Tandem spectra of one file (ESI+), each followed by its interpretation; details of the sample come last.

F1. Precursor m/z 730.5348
184.072  100 <C5H15NO4P+>
730.540  14 <C40H77NO8P+ (precursor)>
185.075  11
125.000  7 <C2H6O4P+>
86.096  4 <C5H12N+>
86.921  4
Fragments are those of a phosphatidylcholine. Mass fits PC 32:2, C40H76NO8P, as [M+H]+. Retention time: 21.1 min.

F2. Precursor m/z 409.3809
137.132  100 <C10H17+>
95.086  64 <C7H11+>
109.102  52 <C8H13+>
409.382  36 <C30H49+ (precursor)>
81.070  31 <C6H9+>
203.177  27
121.101  27 <C9H13+>
285.257  16 <C21H33+>
149.130  16
175.147  15
163.147  14 <C12H19+>
133.099  14
95.102  14
259.244  14
105.074  13
69.070  13 <C5H9+>
173.129  13
201.169  11
135.115  11
94.967  10
187.156  10
119.087  10
The ion is C30H49+. Retention time: 21.0 min.
Candidates, with the chance of each: 3-Epilupeol, C=C(C)C1CCC2(C)CCC3(C)C(CCC4C5(C)CCC(O)C(C)(C)C5CCC43C)C12 as [M+H-H2O]+ 0.26; C=C(C)C1CCC2(C)CCC3(C)C(CCC4C5(C)CCC(=C(C)C)C5CCC43C)C12 as [M+H]+ 0.08; none of these 0.66

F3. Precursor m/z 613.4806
613.481  100 <C39H65O5+ (precursor)>
95.085  26 <C7H11+>
135.116  18
107.086  18 <C8H11+>
109.101  17 <C8H13+>
335.257  13 <C21H35O3+>
81.069  12 <C6H9+>
123.117  11 <C9H15+>
105.069  10 <C8H9+>
93.071  9 <C7H9+>
147.116  9
131.084  9
119.086  8 <C9H11+>
161.131  8
173.134  8
133.101  8 <C10H13+>
97.101  8 <C7H13+>
149.131  7
96.088  7
83.084  7
261.222  7 <C18H29O+>
121.102  6 <C9H13+>
Likely formula C39H64O5 ([M+H]+, ion C39H65O5+). Retention time: 23.3 min.

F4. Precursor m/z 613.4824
613.483  100 <C39H65O5+ (precursor)>
147.117  19 <C11H15+>
95.085  17 <C7H11+>
81.070  16 <C6H9+>
135.117  16 <C10H15+>
109.102  15 <C8H13+>
93.070  12 <C7H9+>
121.100  11 <C9H13+>
107.086  10 <C8H11+>
159.117  9 <C12H15+>
83.085  9 <C6H11+>
133.100  9
79.053  9 <C6H7+>
105.069  9
123.115  7
173.132  7 <C13H17+>
149.131  7
157.100  7
335.258  6 <C21H35O3+>
201.163  6 <C15H21+>
161.129  6
131.083  6
The ion is C39H65O5+. Retention time: 23.7 min.

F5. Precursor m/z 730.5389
184.074  100 <C5H15NO4P+>
730.536  14 <C40H77NO8P+ (precursor)>
185.076  13
124.999  5 <C2H6O4P+>
86.098  4
[M+H]+ of PC 32:2, C40H76NO8P (rule-based lipid annotation). Retention time: 23.3 min.

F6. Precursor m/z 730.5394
184.073  100 <C5H15NO4P+>
185.075  15
730.539  11 <C40H77NO8P+ (precursor)>
86.096  6 <C5H12N+>
Level 3: PC 32:2 | C40H76NO8P | [M+H]+. Retention time: 21.3 min.

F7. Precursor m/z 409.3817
137.132  100 <C10H17+>
95.085  50 <C7H11+>
409.381  29 <C30H49+ (precursor)>
107.084  26
81.071  26 <C6H9+>
123.115  18
93.069  18 <C7H9+>
57.069  15 <C4H9+>
131.085  14 <C10H11+>
163.149  13
121.100  13
233.755  13
95.102  12
105.068  12
149.129  11
205.196  11
135.120  11
372.348  11
179.181  10
245.223  10
297.201  10
159.119  10
The ion is C30H49+. Retention time: 21.4 min.

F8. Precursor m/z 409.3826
137.132  100 <C10H17+>
81.070  61 <C6H9+>
95.086  53 <C7H11+>
409.386  34 <C30H49+ (precursor)>
109.101  31 <C8H13+>
259.242  29 <C19H31+>
151.148  26 <C11H19+>
133.099  20
163.147  20 <C12H19+>
138.137  19
105.069  18 <C8H9+>
119.087  18
177.165  18 <C13H21+>
285.257  17 <C21H33+>
145.116  16
55.053  15 <C4H7+>
123.118  15 <C9H15+>
271.238  14
107.085  13 <C8H11+>
83.089  13
97.100  13
175.031  12
The ion is C30H49+. Retention time: 21.0 min.

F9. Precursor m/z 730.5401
184.073  100 <C5H15NO4P+>
730.540  14 <C40H77NO8P+ (precursor)>
185.076  11
124.999  6
The ion is C40H77NO8P+. Retention time: 23.6 min.

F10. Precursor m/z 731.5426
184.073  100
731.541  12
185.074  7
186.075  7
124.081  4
Not annotated. Retention time: 21.6 min.

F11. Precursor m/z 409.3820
137.132  100 <C10H17+>
95.085  74 <C7H11+>
109.100  38 <C8H13+>
409.382  29 <C30H49+ (precursor)>
133.100  28 <C10H13+>
121.100  28 <C9H13+>
57.069  27 <C4H9+>
161.135  20
81.071  19
123.115  18
107.084  17
83.085  16 <C6H11+>
67.056  15
175.149  15 <C13H19+>
229.201  15
203.180  13 <C15H23+>
69.078  13
271.250  13
119.085  12 <C9H11+>
259.240  12
108.089  11
201.161  11
The ion is C30H49+. Retention time: 20.8 min.
Candidates, with the chance of each: obtusifoliol, C=C(CCC(C)C1CCC2(C)C3=C(CCC12C)C1(C)CCC(O)C(C)C1CC3)C(C)C as [M+H-H2O]+ 0.08; CCC(C=CC(C)C1CCC2C3CC=C4CC(OC)CCC4(C)C3CCC12C)C(C)C as [M+H-H2O]+ 0.08; C=C(C)C1CCC2(C)CCC3(C)C(CCC4C5(C)CCC(=C(C)C)C5CCC43C)C12 as [M+H]+ 0.06; CC1CCC2(C)C(=CCC3C2CCC2(C)C(C(C)C=CC4CCCCC4)CCC32)C1 as [M+H]+ 0.05; none of these 0.73

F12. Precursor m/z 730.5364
184.074  100 <C5H15NO4P+>
185.076  13
phosphatidylcholine; PC 32:2; C40H76NO8P; [M+H]+. Retention time: 20.8 min.

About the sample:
Source: Nepenthes x ventrata
MS platform: Bruker Daltonics maXis series
This injection: treatment: untreated (no prey); time: 72 h; extract: polar (methanol buffer); material: pitcher tissue; method: concentrated injection, positive mode
Title: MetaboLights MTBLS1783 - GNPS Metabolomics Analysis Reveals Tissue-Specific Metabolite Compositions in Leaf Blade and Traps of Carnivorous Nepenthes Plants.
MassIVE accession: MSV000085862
